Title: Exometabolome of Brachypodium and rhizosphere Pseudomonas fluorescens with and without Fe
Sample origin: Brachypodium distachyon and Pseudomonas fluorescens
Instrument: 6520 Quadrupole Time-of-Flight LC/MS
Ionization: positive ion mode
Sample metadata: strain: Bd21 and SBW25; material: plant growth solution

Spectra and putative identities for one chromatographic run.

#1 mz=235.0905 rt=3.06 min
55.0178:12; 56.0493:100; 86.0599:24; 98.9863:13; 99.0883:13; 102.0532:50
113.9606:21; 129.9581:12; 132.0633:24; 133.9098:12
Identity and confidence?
C8H15N2O6+; most likely C8H14N2O6 as [M+H]+. No structure assigned. Class: Carboxylic acids and derivatives.
Structure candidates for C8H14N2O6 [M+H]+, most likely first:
  0.38 Ethylenediaminetriacetic acid, O=C(O)CNCCN(CC(=O)O)CC(=O)O
  0.03 O=C(O)CNC(=O)CN(CCO)CC(=O)O (in silico)
  0.59 none of these
Peak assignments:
  m/z 55.0178 C3H3O+
  m/z 56.0493 C3H6N+
  m/z 86.0599 C4H8NO+
  m/z 102.0532 C4H8NO2+

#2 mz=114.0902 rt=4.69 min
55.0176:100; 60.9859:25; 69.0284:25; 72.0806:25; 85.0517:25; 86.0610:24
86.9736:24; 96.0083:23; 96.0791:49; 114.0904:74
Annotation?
C6H12NO+; most likely C6H11NO as [M+H]+. No structure assigned.
Peak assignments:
  m/z 55.0176 C3H3O+
  m/z 72.0806 C4H10N+
  m/z 96.0791 C6H10N+
  m/z 114.0904 C6H12NO+ (precursor)

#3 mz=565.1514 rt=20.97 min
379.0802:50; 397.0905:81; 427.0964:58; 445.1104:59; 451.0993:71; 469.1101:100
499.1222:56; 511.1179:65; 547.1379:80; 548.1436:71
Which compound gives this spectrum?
Isoschaftoside, O=c1cc(-c2ccc(O)cc2)oc2c(C3OC(CO)C(O)C(O)C3O)c(O)c(C3OCC(O)C(O)C3O)c(O)c12 or a close isomer (C26H28O14, [M+H]+).
Peak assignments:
  m/z 397.0905 C21H17O8+
  m/z 427.0964 C22H19O9+
  m/z 445.1104 C22H21O10+
  m/z 451.0993 C24H19O9+
  m/z 469.1101 C24H21O10+
  m/z 499.1222 C25H23O11+
  m/z 511.1179 C26H23O11+
  m/z 547.1379 C26H27O13+

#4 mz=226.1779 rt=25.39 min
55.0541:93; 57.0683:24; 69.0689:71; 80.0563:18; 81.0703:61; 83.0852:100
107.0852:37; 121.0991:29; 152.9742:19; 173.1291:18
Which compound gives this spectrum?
Ion formula C13H24NO2+; adduct and structure open.
Peak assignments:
  m/z 55.0541 C4H7+
  m/z 69.0689 C5H9+
  m/z 81.0703 C6H9+
  m/z 83.0852 C6H11+
  m/z 107.0852 C8H11+
  m/z 121.0991 C9H13+

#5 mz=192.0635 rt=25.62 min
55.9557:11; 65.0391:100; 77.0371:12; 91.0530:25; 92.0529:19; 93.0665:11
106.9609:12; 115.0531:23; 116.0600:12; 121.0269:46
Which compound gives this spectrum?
Ion formula C10H10NO3+; adduct and structure open.
Peak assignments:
  m/z 65.0391 C5H5+
  m/z 77.0371 C6H5+
  m/z 91.0530 C7H7+
  m/z 115.0531 C9H7+
  m/z 116.0600 C9H8+•
  m/z 121.0269 C7H5O2+

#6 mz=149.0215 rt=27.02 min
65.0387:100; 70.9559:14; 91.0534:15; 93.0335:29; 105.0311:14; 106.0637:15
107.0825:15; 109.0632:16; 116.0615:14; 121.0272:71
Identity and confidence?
Ion formula C8H5O3+; adduct and structure open.
Peak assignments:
  m/z 65.0387 C5H5+
  m/z 93.0335 C6H5O+
  m/z 121.0272 C7H5O2+

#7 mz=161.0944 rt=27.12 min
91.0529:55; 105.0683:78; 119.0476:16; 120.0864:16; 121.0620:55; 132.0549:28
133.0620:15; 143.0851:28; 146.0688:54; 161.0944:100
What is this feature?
Ion formula C11H13O+; adduct and structure open.
Peak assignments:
  m/z 91.0529 C7H7+
  m/z 105.0683 C8H9+
  m/z 119.0476 C8H7O+
  m/z 132.0549 C9H8O+•
  m/z 143.0851 C11H11+
  m/z 161.0944 C11H13O+ (precursor)

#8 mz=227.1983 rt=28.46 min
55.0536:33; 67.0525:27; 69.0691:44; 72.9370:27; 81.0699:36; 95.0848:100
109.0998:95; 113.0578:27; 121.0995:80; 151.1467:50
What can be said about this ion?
Ion formula C14H27O2+; adduct and structure open.
Peak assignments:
  m/z 55.0536 C4H7+
  m/z 69.0691 C5H9+
  m/z 81.0699 C6H9+
  m/z 95.0848 C7H11+
  m/z 109.0998 C8H13+
  m/z 113.0578 C6H9O2+
  m/z 121.0995 C9H13+
  m/z 151.1467 C11H19+

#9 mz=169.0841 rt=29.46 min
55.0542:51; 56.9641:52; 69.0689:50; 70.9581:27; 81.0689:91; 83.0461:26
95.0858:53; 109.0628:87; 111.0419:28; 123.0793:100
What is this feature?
Ion formula C9H13O3+; adduct and structure open.
Peak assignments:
  m/z 55.0542 C4H7+
  m/z 69.0689 C5H9+
  m/z 81.0689 C6H9+
  m/z 95.0858 C7H11+
  m/z 123.0793 C8H11O+

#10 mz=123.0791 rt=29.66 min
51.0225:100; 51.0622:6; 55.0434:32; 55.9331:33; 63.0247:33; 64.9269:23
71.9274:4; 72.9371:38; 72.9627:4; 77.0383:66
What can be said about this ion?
C8H11O+; most likely C8H10O as [M+H]+. No structure assigned.
Structure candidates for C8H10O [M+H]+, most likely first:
  0.17 3,4-Xylenol, Cc1ccc(O)cc1C
  0.06 2,6-Xylenol, Cc1cccc(C)c1O
  0.04 bicyclo[4.2.0]octa-2,4-dien-3-ol, OC1=CC2CCC2C=C1
  0.73 none of these
Peak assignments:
  m/z 51.0225 C4H3+
  m/z 77.0383 C6H5+

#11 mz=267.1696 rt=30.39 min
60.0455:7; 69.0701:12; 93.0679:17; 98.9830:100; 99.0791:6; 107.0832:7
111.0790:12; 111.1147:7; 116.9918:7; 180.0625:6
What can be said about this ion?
C12H28O4P+; most likely C12H27O4P as [M+H]+. No structure assigned.
Structure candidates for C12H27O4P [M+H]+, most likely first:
  0.16 Tributyl phosphate, CCCCOP(=O)(OCCCC)OCCCC
  0.09 2-ethylhexyl 2-methylpropyl hydrogen phosphate, CCCCC(CC)COP(=O)(O)OCC(C)C
  0.05 butyl 2-ethylhexyl hydrogen phosphate, CCCCOP(=O)(O)OCC(CC)CCCC
  0.70 none of these
Peak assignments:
  m/z 69.0701 C5H9+
  m/z 98.9830 H4O4P+
  m/z 99.0791 C6H11O+
  m/z 111.0790 C7H11O+

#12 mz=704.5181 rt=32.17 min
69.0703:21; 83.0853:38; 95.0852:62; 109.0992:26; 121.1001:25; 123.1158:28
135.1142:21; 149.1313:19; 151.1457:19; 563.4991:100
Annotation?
Lipid: PE 33:1 (C38H74NO8P, [M+H]+). Sum composition; the individual chains are not resolved.
Peak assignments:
  m/z 69.0703 C5H9+
  m/z 83.0853 C6H11+
  m/z 95.0852 C7H11+
  m/z 109.0992 C8H13+
  m/z 121.1001 C9H13+
  m/z 123.1158 C9H15+
  m/z 149.1313 C11H17+
  m/z 563.4991 C36H67O4+

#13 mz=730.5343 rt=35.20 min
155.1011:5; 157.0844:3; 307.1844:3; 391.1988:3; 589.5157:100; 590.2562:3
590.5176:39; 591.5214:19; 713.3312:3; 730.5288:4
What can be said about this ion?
Lipid: PE 35:2 (C40H76NO8P, [M+H]+). Only the total of carbons and double bonds is known.
Peak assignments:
  m/z 589.5157 C38H69O4+
  m/z 730.5288 C40H77NO8P+ (precursor)

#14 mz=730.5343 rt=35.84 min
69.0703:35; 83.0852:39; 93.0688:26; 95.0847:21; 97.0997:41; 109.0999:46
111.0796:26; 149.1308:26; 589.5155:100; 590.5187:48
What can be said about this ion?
Level 3: PE 35:2 | C40H76NO8P | [M+H]+.
Peak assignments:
  m/z 69.0703 C5H9+
  m/z 83.0852 C6H11+
  m/z 93.0688 C7H9+
  m/z 95.0847 C7H11+
  m/z 97.0997 C7H13+
  m/z 109.0999 C8H13+
  m/z 111.0796 C7H11O+
  m/z 149.1308 C11H17+
  m/z 589.5155 C38H69O4+

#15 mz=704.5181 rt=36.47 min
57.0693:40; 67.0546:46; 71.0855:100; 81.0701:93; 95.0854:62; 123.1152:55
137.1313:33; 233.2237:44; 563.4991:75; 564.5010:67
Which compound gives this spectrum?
PE 33:1, C38H74NO8P, [M+H]+; phosphatidylethanolamine by its class-specific fragments. Only the total of carbons and double bonds is known.
Peak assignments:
  m/z 57.0693 C4H9+
  m/z 67.0546 C5H7+
  m/z 71.0855 C5H11+
  m/z 81.0701 C6H9+
  m/z 95.0854 C7H11+
  m/z 123.1152 C9H15+
  m/z 137.1313 C10H17+
  m/z 233.2237 C17H29+
  m/z 563.4991 C36H67O4+

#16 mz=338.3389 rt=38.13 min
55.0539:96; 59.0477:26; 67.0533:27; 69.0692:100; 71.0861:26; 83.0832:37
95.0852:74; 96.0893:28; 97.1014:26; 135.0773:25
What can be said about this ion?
C22H44NO+; most likely C22H43NO as [M+H]+. No structure assigned.
Peak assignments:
  m/z 55.0539 C4H7+
  m/z 59.0477 C3H7O+
  m/z 67.0533 C5H7+
  m/z 69.0692 C5H9+
  m/z 95.0852 C7H11+
  m/z 97.1014 C7H13+

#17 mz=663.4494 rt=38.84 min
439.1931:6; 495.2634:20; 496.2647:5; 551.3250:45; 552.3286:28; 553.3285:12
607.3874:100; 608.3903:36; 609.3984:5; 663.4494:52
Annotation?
Formula C42H63O4P, ion [M+H]+. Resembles Tris(2,4-di-tert-butylphenyl)phosphate (CC(C)(C)c1ccc(OP(=O)(Oc2ccc(C(C)(C)C)cc2C(C)(C)C)Oc2ccc(C(C)(C)C)cc2C(C)(C)C)c(C(C)(C)C)c1) but not peak for peak; possibly an isomer.
Peak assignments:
  m/z 495.2634 C30H40O4P+
  m/z 551.3250 C34H48O4P+
  m/z 552.3286 C34H49O4P+•
  m/z 607.3874 C38H56O4P+
  m/z 609.3984 C38H58O4P+
  m/z 663.4494 C42H64O4P+ (precursor)

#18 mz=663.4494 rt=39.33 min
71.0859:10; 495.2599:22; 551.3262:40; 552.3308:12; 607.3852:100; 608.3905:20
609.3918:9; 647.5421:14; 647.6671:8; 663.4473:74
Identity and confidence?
C42H64O4P+; most likely C42H63O4P as [M+H]+. No structure assigned.
Structure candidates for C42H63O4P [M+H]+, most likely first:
  0.40 Tris(2,4-di-tert-butylphenyl)phosphate, CC(C)(C)c1ccc(OP(=O)(Oc2ccc(C(C)(C)C)cc2C(C)(C)C)Oc2ccc(C(C)(C)C)cc2C(C)(C)C)c(C(C)(C)C)c1
  0.60 none of these
Peak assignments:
  m/z 71.0859 C5H11+
  m/z 495.2599 C30H40O4P+
  m/z 551.3262 C34H48O4P+
  m/z 607.3852 C38H56O4P+
  m/z 663.4473 C42H64O4P+ (precursor)

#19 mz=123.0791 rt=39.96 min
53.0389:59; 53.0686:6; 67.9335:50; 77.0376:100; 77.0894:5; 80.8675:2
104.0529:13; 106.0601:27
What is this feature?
C8H11O+; most likely C8H10O as [M+H]+. No structure assigned.
Structure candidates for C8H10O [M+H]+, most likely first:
  0.39 3,4-Xylenol, Cc1ccc(O)cc1C
  0.12 Ethyl phenyl ether, CCOc1ccccc1
  0.08 2,5-dimethylphenol, Cc1ccc(C)c(O)c1
  0.41 none of these
Peak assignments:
  m/z 53.0389 C4H5+
  m/z 77.0376 C6H5+
